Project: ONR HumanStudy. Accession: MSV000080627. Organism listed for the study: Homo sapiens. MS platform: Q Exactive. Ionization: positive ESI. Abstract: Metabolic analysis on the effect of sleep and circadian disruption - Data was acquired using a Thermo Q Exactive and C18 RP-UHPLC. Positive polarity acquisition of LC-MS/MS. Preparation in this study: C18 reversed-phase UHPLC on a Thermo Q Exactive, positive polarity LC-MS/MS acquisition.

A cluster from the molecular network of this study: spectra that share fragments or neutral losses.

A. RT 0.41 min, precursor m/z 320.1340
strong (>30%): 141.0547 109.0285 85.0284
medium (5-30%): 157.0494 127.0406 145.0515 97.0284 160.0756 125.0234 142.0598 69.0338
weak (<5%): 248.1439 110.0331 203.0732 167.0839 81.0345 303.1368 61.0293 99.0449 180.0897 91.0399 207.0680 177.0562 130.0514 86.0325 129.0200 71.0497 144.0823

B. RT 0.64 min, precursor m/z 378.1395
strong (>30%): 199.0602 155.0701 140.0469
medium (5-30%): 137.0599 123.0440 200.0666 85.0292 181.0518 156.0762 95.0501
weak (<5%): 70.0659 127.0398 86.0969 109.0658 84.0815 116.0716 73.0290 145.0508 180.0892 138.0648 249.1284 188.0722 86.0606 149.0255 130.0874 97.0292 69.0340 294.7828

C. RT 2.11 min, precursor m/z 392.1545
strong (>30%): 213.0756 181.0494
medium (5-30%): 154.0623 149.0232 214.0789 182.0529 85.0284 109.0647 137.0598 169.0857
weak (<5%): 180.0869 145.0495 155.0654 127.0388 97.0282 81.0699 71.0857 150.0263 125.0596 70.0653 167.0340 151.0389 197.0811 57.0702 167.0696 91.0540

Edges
C - B: 14.0150 (+CH2)
C - A: 72.0205 (+C3H4O2)

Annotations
B: [M+NH4]+ of C15H20O10: Glucosyringic acid, COc1cc(C(=O)O)cc(OC)c1OC1OC(CO)C(O)C(O)C1O, or an isomer much like it. Class: Tannins.
C: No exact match. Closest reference: [3,4,5-trihydroxy-6-(hydroxymethyl)oxan-2-yl] 3-hydroxy-4,5-dimethoxybenzoate, COc1cc(C(=O)OC2OC(CO)C(O)C(O)C2O)cc(O)c1OC ([M+NH4]+ 378.1395), shifted by +14.0157 (+CH2). So [M+NH4]+ of C16H22O10. Most simply one more CH2 (methylated form or homolog), position undetermined. The link is tentative.
A: Ion C13H22NO8+, likely [M+NH4]+ of C13H18O8; structure open. Class: Organooxygen compounds.
